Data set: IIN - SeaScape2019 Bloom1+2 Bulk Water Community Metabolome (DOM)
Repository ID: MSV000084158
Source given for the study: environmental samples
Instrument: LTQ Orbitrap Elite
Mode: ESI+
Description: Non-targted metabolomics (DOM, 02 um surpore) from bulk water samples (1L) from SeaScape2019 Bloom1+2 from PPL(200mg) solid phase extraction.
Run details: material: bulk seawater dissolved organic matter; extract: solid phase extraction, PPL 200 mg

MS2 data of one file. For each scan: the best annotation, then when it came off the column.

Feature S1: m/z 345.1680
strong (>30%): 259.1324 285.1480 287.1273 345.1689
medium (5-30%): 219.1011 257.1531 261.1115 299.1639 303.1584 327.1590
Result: Composition C20H25O5+; not identified further. Estimated probability 1.00. RT 10.4 min.
Assigned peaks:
- m/z 345.1689 C20H25O5+ (precursor)
- m/z 327.1590 C20H23O4+
- m/z 303.1584 C18H23O4+
- m/z 299.1639 C19H23O3+
- m/z 287.1273 C17H19O4+
- m/z 285.1480 C18H21O3+
- m/z 261.1115 C15H17O4+
- m/z 259.1324 C16H19O3+
- m/z 257.1531 C17H21O2+
- m/z 219.1011 C13H15O3+

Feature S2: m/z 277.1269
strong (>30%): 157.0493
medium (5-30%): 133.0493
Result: Putatively Triethyl citrate (C12H20O7, [M+H]+): CCOC(=O)CC(O)(CC(=O)OCC)C(=O)OCC. Class: Carboxylic acids and derivatives. RT 10.0 min.
Assigned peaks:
- m/z 157.0493 C7H9O4+
- m/z 133.0493 C5H9O4+

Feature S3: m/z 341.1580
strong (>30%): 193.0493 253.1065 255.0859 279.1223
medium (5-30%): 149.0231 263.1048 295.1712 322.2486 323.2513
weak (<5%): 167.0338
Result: C17H25O7+; most likely C17H24O7 as [M+H]+. No structure assigned. Likely class: Benzene and substituted derivatives. Estimated probability 0.93. RT 10.2 min.
Assigned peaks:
- m/z 279.1223 C15H19O5+
- m/z 255.0859 C12H15O6+
- m/z 253.1065 C13H17O5+
- m/z 193.0493 C10H9O4+
- m/z 167.0338 C8H7O4+
- m/z 149.0231 C8H5O3+

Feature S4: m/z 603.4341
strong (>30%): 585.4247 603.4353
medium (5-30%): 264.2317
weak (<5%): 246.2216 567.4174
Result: Composition C35H59N2O6+; not identified further. Estimated probability 0.98. RT 9.8 min.
Assigned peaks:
- m/z 603.4353 C35H59N2O6+ (precursor)
- m/z 585.4247 C35H57N2O5+
- m/z 264.2317 C17H30NO+
- m/z 246.2216 C17H28N+

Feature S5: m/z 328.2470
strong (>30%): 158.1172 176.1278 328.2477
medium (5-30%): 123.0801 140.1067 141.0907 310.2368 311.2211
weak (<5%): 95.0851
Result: Level 3: C18H33NO4 | [M+H]+ | CC(C)CC1NC(=O)CCCCCCCC(C)OC(=O)CC1O or isomer. RT 10.3 min.
Assigned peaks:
- m/z 328.2477 C18H34NO4+ (precursor)
- m/z 310.2368 C18H32NO3+
- m/z 176.1278 C8H18NO3+
- m/z 158.1172 C8H16NO2+
- m/z 140.1067 C8H14NO+
- m/z 123.0801 C8H11O+

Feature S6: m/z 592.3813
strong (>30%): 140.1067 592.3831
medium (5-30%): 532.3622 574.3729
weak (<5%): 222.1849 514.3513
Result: Composition C33H54NO8+; not identified further. Estimated probability 0.91. RT 9.4 min.
Assigned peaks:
- m/z 592.3831 C33H54NO8+ (precursor)
- m/z 574.3729 C33H52NO7+
- m/z 532.3622 C31H50NO6+
- m/z 514.3513 C31H48NO5+
- m/z 222.1849 C14H24NO+
- m/z 140.1067 C8H14NO+

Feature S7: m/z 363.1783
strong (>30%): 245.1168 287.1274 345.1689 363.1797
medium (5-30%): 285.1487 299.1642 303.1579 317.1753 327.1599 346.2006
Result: C20H27O6+; most likely C20H26O6 as [M+H]+. No structure assigned. Estimated probability 0.93. RT 9.4 min.
Assigned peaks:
- m/z 363.1797 C20H27O6+ (precursor)
- m/z 345.1689 C20H25O5+
- m/z 303.1579 C18H23O4+
- m/z 299.1642 C19H23O3+
- m/z 287.1274 C17H19O4+
- m/z 285.1487 C18H21O3+
- m/z 245.1168 C15H17O3+

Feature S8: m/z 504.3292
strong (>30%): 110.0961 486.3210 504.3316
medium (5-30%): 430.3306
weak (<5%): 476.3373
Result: Composition C29H46NO6+; not identified further. Estimated probability 0.99. RT 9.4 min.
Assigned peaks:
- m/z 504.3316 C29H46NO6+ (precursor)
- m/z 486.3210 C29H44NO5+
- m/z 476.3373 C28H46NO5+
- m/z 430.3306 C27H44NO3+
- m/z 110.0961 C7H12N+

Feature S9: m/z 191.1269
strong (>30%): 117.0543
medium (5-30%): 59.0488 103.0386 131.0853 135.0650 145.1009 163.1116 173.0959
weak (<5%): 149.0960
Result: C9H19O4+; most likely C9H18O4 as [M+H]+. No structure assigned. Estimated probability 0.94. RT 9.5 min.
Assigned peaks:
- m/z 135.0650 C5H11O4+
- m/z 117.0543 C5H9O3+
- m/z 103.0386 C4H7O3+
- m/z 59.0488 C3H7O+

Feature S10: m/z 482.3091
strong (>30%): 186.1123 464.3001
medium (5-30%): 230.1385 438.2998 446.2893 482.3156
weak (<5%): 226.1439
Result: Composition C26H44NO7+; not identified further. Estimated probability 0.99. RT 10.2 min.
Assigned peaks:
- m/z 482.3156 C26H44NO7+ (precursor)
- m/z 464.3001 C26H42NO6+
- m/z 446.2893 C26H40NO5+
- m/z 230.1385 C11H20NO4+
- m/z 226.1439 C12H20NO3+
- m/z 186.1123 C9H16NO3+

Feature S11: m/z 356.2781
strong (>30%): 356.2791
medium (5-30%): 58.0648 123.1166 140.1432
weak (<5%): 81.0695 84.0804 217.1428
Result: Composition C20H38NO4+; not identified further. Likely class: Fatty Acyls. Estimated probability 1.00. RT 10.1 min.
Assigned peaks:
- m/z 356.2791 C20H38NO4+ (precursor)
- m/z 217.1428 C11H21O4+
- m/z 140.1432 C9H18N+
- m/z 123.1166 C9H15+
- m/z 84.0804 C5H10N+
- m/z 81.0695 C6H9+
- m/z 58.0648 C3H8N+

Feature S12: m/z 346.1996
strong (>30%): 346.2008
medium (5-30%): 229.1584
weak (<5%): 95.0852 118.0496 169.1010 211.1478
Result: Composition C20H28NO4+; not identified further. Estimated probability 1.00. RT 9.4 min.
Assigned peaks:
- m/z 346.2008 C20H28NO4+ (precursor)
- m/z 229.1584 C16H21O+
- m/z 211.1478 C16H19+
- m/z 169.1010 C13H13+
- m/z 118.0496 C4H8NO3+
- m/z 95.0852 C7H11+
